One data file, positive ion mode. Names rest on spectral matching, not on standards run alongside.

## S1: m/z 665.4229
169.1336 (999, C9H17N2O+), 328.2228 (550, C16H30N3O4+), 197.1284 (514, C10H17N2O2+), 86.0965 (296, C5H12N+), 231.1705 (67, C11H23N2O3+), 435.2606 (51, C22H35N4O5+), 534.3279 (39), 310.2119 (38), 506.3336 (31)
Which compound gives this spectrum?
Likely formula C33H56N6O8 ([M+H]+, ion C33H57N6O8+). Likely class: Polypeptides. Retention 3.3 min.

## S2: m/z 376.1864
120.0808 (999, C8H10N+), 211.1077 (628, C10H15N2O3+), 141.1022 (464, C7H13N2O+), 166.0863 (420, C9H12NO2+), 169.0971 (89, C8H13N2O2+), 376.1841 (67, C19H26N3O5+ precursor), 85.0397 (49, C3H5N2O+), 113.1071 (42, C6H13N2+), 86.0965 (41, C5H12N+)
Best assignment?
Likely formula C19H25N3O5 ([M+H]+, ion C19H26N3O5+). Likely class: Carboxylic acids and derivatives. Retention 2.7 min.
Ranked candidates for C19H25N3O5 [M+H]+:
22% CC(C)CC1NC(=O)C(CC(=O)NC(Cc2ccccc2)C(=O)O)NC1=O (in silico)
78% not listed

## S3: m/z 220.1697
220.1695 (999, C14H22NO+ precursor), 161.0961 (863, C11H13O+), 203.1431 (129, C14H19O+), 159.0807 (57), 147.0803 (34), 105.0699 (32), 177.1273 (28)
Which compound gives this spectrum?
The ion is C14H22NO+. Retention 2.8 min.

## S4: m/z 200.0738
155.0161 (999, C7H7O2S+), 109.0648 (501, C7H9O+), 91.0542 (354, C7H7+), 119.0604 (185), 200.0737 (71, C9H14NO2S+ precursor), 124.0518 (57), 95.0492 (35), 107.0491 (30)
What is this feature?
The ion is C9H14NO2S+. Likely class: Benzene and substituted derivatives. Retention 3.2 min.

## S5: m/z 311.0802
311.0803 (999, C12H15N4O4S+ precursor), 156.0767 (565, C6H10N3O2+), 156.0113 (517, C6H6NO2S+), 108.0443 (247, C6H6NO+), 245.1031 (180, C12H13N4O2+), 218.0230 (103, C6H8N3O4S+), 92.0494 (43, C6H6N+), 155.0689 (36), 230.0795 (29), 173.0583 (26), 154.0612 (23, C6H8N3O2+)
What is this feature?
Sulfadimethoxine, C12H14N4O4S, [M+H]+, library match (level 2). SMILES COc1cc(NS(=O)(=O)c2ccc(N)cc2)nc(OC)n1. Class: Benzenoids / Benzene and substituted derivatives. Retention 2.9 min.

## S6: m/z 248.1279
203.1066 (999, C13H15O2+), 231.1017 (483, C14H15O3+), 189.0546 (420, C11H9O3+), 206.0812 (336, C11H12NO3+), 161.0598 (314, C10H9O2+), 248.1278 (236, C14H18NO3+ precursor), 206.1173 (83, C12H16NO2+), 163.0755 (81, C10H11O2+), 164.0709 (76, C9H10NO2+), 121.0648 (74, C8H9O+)
Best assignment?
The ion is C14H18NO3+. Retention 2.8 min.

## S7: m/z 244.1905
226.1803 (999, C13H24NO2+), 180.1747 (267, C12H22N+), 163.1482 (136, C12H19+), 81.0701 (67, C6H9+), 83.0856 (65, C6H11+), 95.0855 (63, C7H11+), 181.1586 (58, C12H21O+), 208.1695 (55, C13H22NO+), 107.0856 (52, C8H11+), 198.1852 (50, C12H24NO+), 121.1012 (49, C9H13+), 97.1012 (48, C7H13+), 173.1325 (37)
Best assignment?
Likely formula C13H25NO3 ([M+H]+, ion C13H26NO3+). Likely class: Fatty Acyls. Retention 3.4 min.
Ranked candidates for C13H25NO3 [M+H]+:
21% 13-amino-13-oxotridecanoic acid, NC(=O)CCCCCCCCCCCC(=O)O (in silico)
79% not listed

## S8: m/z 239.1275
163.0754 (999, C10H11O2+), 105.0335 (978, C7H5O+), 117.0910 (46, C6H13O2+)
Annotation?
Likely formula C13H18O4 ([M+H]+, ion C13H19O4+). Likely class: Benzene and substituted derivatives. Retention 3.5 min.

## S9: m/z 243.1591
199.1329 (999, C11H19O3+), 109.1012 (255, C8H13+), 137.0961 (101, C9H13O+), 243.1570 (96, C13H23O4+ precursor), 119.0856 (64, C9H11+), 155.1067 (50, C9H15O2+), 81.0700 (48, C6H9+), 95.0854 (44, C7H11+), 91.0544 (38)
Annotation?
The ion is C13H23O4+. Retention 3.0 min.

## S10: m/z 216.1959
216.1959 (999, C12H26NO2+ precursor), 104.0706 (165, C4H10NO2+), 181.1223 (130), 163.1120 (69), 121.1011 (67, C9H13+), 198.1487 (50), 135.1170 (45, C10H15+), 199.1322 (36), 93.0698 (17, C7H9+), 121.0647 (15), 140.0705 (15), 188.1062 (15), 134.1046 (14), 153.1272 (14, C10H17O+), 107.0856 (13, C8H11+), 119.0855 (12), 91.0543 (11, C7H7+), 86.0963 (10, C5H12N+), 81.0702 (10, C6H9+), 145.1015 (10), 107.0484 (9), 95.0858 (9, C7H11+), 131.0493 (9), 105.9657 (8), 152.1165 (8), 83.0862 (7, C6H11+)
Annotation?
The ion is C12H26NO2+. Retention 2.8 min.
Ranked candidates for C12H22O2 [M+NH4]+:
23% 5-Dodecanolide, CCCCCCCC1CCCC(=O)O1
77% not listed

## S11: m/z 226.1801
226.1803 (999, C13H24NO2+ precursor), 180.1748 (706, C12H22N+), 163.1481 (282, C12H19+), 81.0702 (199, C6H9+), 83.0856 (156, C6H11+), 208.0598 (148), 95.0855 (140, C7H11+), 162.0076 (140), 107.0855 (131, C8H11+), 97.1012 (122, C7H13+), 121.1015 (117, C9H13+), 93.0699 (90, C7H9+), 181.1586 (90, C12H21O+), 208.1697 (85, C13H22NO+), 84.9598 (81), 198.1855 (67, C12H24NO+), 111.0805 (63, C7H11O+), 180.0638 (62), 173.1327 (60, C13H17+), 97.0645 (58, C6H9O+), 124.1120 (54, C8H14N+), 138.1275 (51, C9H16N+), 131.0858 (48, C10H11+), 79.0542 (47, C6H7+), 110.0964 (33, C7H12N+), 109.1011 (31, C8H13+), 143.9965 (29), 114.0914 (29, C6H12NO+), 100.0755 (29, C5H10NO+), 212.0589 (28), 96.0808 (24), 135.1171 (23), 125.0964 (22), 190.1592 (22)
What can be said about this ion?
The ion is C13H24NO2+. Retention 3.4 min.

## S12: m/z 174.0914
174.0914 (999, C11H12NO+ precursor), 129.0699 (108, C10H9+), 131.0855 (83, C10H11+), 132.0807 (71, C9H10N+), 91.0541 (23, C7H7+), 131.0733 (22), 156.0810 (21, C11H10N+), 118.0862 (18), 146.0967 (17, C10H12N+), 159.0679 (16, C10H9NO+•), 157.0647 (15, C11H9O+), 118.0684 (15), 86.0965 (7)
What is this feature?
Likely formula C11H11NO ([M+H]+, ion C11H12NO+). Retention 2.8 min.

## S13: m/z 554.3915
328.2234 (999, C16H30N3O4+), 169.1336 (935, C9H17N2O+), 197.1283 (738, C10H17N2O2+), 86.0965 (554, C5H12N+), 199.1808 (121, C11H23N2O+), 120.0808 (114, C8H10N+), 110.0712 (48, C5H8N3+), 136.0755 (47, C8H10NO+), 84.0808 (42, C5H10N+), 153.1034 (41), 178.0470 (37), 129.1021 (37), 227.1758 (36), 326.2438 (33), 239.0500 (32), 116.0711 (32), 328.9686 (30)
Identity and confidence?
Likely formula C28H51N5O6 ([M+H]+, ion C28H52N5O6+). Likely class: Polypeptides. Retention 2.8 min.

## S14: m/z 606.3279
120.0808 (999, C8H10N+), 245.1284 (698, C14H17N2O2+), 217.1337 (693, C13H17N2O+), 197.1285 (620, C10H17N2O2+), 116.0707 (504, C5H10NO2+), 169.1336 (457, C9H17N2O+), 491.2658 (377, C28H35N4O4+), 263.1388 (369, C14H19N2O3+), 392.1974 (361, C23H26N3O3+), 344.1972 (350, C19H26N3O3+), 463.2704 (325, C27H35N4O3+), 606.3299 (310, C33H44N5O6+ precursor), 267.1490 (162, C17H19N2O+), 326.1862 (108, C19H24N3O2+), 507.2586 (106, C28H35N4O5+), 295.1433 (92, C18H19N2O2+), 98.0601 (59, C5H8NO+), 271.1820 (47), 86.0965 (45, C5H12N+), 126.0549 (43, C6H8NO2+), 174.1282 (41, C12H16N+), 364.2032 (40), 219.1492 (33), 296.1617 (31)
Identity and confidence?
Likely formula C33H43N5O6 ([M+H]+, ion C33H44N5O6+). Likely class: Polypeptides. Retention 2.9 min.
Ranked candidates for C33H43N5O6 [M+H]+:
22% CC(C)C(N)C(=O)N1CCCC1C(=O)NC(Cc1ccccc1)C(=O)NC(Cc1ccccc1)C(=O)N1CCCC1C(=O)O (in silico)
78% not listed

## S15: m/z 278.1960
199.1329 (999, C11H19O3+), 243.1591 (312, C13H23O4+), 109.1013 (172, C8H13+), 173.1173 (64, C9H17O3+), 137.0961 (58, C9H13O+), 155.1067 (41), 128.0277 (39)
Annotation?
The ion is C13H28NO5+. Retention 3.0 min.

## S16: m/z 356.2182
86.0965 (999, C5H12N+), 132.1019 (672, C6H14NO2+), 197.1284 (391, C10H17N2O2+), 84.0444 (100, C4H6NO+), 225.1230 (53, C11H17N2O3+), 129.0659 (48, C5H9N2O2+), 141.0658 (34)
What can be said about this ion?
The ion is C17H30N3O5+. Retention 2.6 min.

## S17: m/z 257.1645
160.1122 (999, C11H14N+), 257.1643 (536, C16H21N2O+ precursor), 188.1069 (262, C12H14NO+), 119.0491 (131, C8H7O+), 91.0545 (115, C7H7+), 132.0807 (105, C9H10N+), 229.1336 (32), 102.0913 (31), 123.1171 (30)
Which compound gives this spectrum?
The ion is C16H21N2O+. Retention 2.7 min.

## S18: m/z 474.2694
260.1491 (999, C12H22NO5+), 474.2697 (507, C23H40NO9+ precursor), 123.1168 (252, C9H15+), 115.0389 (91, C5H7O3+), 81.0700 (88, C6H9+), 220.1179 (86, C9H18NO5+), 159.0652 (82, C7H11O4+), 146.1176 (77, C7H16NO2+), 84.0809 (60, C5H10N+), 128.1069 (49, C7H14NO+), 286.1645 (47, C14H24NO5+)
Which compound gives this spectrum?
Likely formula C23H39NO9 ([M+H]+, ion C23H40NO9+). Retention 2.7 min.
Ranked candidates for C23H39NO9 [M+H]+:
22% COC(=O)CCC(=O)OCCOCCN1C(C)(C)CC(OC(=O)CCC(=O)OC)CC1(C)C (in silico)
78% not listed

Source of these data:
Organism: Homo sapiens
Acquired on: Q Exactive
Study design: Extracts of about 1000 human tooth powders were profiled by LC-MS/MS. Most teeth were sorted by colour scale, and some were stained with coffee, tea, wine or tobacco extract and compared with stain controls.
Extract: methanol-water (1:1)
Method: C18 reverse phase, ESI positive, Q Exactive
Clinical group: no disease reported
Material: tooth powder
Dataset: phase2 1000 teeth
